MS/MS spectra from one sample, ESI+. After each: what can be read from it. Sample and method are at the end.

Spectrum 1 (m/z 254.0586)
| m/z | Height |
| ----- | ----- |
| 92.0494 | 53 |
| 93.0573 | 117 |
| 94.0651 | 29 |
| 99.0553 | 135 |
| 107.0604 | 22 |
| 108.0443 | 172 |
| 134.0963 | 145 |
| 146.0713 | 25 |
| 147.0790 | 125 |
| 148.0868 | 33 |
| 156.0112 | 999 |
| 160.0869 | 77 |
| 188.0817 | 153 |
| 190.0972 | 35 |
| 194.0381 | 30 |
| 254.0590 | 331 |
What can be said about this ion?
Likely formula C10H11N3O3S ([M+H]+, ion C10H12N3O3S+). Likely class: Benzene and substituted derivatives. (p = 0.99). Retention 12.1 min.
Fragment ions: 254.0590: C10H12N3O3S+ (precursor); 188.0817: C10H10N3O+; 160.0869: C9H10N3+; 156.0112: C6H6NO2S+; 147.0790: C8H9N3+•; 134.0963: C9H12N+; 108.0443: C6H6NO+; 99.0553: C4H7N2O+; 93.0573: C6H7N+•; 92.0494: C6H6N+

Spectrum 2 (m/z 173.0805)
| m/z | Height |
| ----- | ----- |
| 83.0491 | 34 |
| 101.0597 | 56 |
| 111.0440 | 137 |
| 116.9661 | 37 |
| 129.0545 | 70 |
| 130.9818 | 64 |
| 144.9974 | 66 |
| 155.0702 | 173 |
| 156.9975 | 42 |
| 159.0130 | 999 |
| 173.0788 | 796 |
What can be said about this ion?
Unknown. Retention 12.1 min.

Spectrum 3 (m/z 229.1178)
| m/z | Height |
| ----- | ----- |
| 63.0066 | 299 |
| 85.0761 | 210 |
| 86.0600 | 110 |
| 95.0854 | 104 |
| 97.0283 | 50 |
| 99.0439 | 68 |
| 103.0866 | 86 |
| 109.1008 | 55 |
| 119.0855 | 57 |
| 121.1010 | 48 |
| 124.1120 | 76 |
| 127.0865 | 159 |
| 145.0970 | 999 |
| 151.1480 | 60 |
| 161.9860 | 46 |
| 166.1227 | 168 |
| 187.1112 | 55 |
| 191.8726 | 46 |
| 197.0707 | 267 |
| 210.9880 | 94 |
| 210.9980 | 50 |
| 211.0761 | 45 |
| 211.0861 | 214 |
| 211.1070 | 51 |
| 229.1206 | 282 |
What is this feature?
Best structure, with high confidence: Tetraacetylethylenediamine, CC(=O)N(CCN(C(C)=O)C(C)=O)C(C)=O (C10H16N2O4, [M+H]+). (p = 0.91). Retention 12.1 min.
Chance of each structure for C10H16N2O4 [M+H]+: Tetraacetylethylenediamine, CC(=O)N(CCN(C(C)=O)C(C)=O)C(C)=O 0.91; not listed 0.09
Fragment ions: 229.1206: C10H17N2O4+ (precursor); 211.1070: C10H15N2O3+; 145.0970: C6H13N2O2+; 127.0865: C6H11N2O+; 124.1120: C8H14N+; 121.1010: C9H13+; 119.0855: C9H11+; 109.1008: C8H13+; 103.0866: C4H11N2O+; 99.0439: C5H7O2+; 97.0283: C5H5O2+; 95.0854: C7H11+; 86.0600: C4H8NO+; 85.0761: C4H9N2+

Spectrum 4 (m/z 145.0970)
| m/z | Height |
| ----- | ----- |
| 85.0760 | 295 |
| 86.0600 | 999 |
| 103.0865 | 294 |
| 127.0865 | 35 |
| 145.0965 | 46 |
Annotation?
Ion formula C6H13N2O2+; adduct and structure open. May be an in-source fragment. (p = 1.00). Retention 12.1 min.
Fragment ions: 145.0965: C6H13N2O2+ (precursor); 103.0865: C4H11N2O+; 86.0600: C4H8NO+; 85.0760: C4H9N2+

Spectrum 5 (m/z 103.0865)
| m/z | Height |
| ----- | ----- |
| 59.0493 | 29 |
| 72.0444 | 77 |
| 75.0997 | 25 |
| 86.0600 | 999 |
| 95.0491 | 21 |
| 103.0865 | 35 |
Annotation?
Ion formula C4H11N2O+; adduct and structure open. (p = 0.99). Retention 12.1 min.
Fragment ions: 103.0865: C4H11N2O+ (precursor); 86.0600: C4H8NO+; 72.0444: C3H6NO+

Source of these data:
Acquired on: Q Exactive HF
Study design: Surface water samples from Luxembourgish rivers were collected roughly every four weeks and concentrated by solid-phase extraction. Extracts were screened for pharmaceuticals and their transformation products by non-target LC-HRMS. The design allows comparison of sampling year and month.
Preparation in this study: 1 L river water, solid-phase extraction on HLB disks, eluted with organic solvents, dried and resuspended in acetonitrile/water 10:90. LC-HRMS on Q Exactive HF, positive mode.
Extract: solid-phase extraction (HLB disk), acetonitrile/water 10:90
Material: river surface water
Setting: river, Luxembourg monitoring
Method: LC-HRMS Q Exactive HF, positive mode
Dataset: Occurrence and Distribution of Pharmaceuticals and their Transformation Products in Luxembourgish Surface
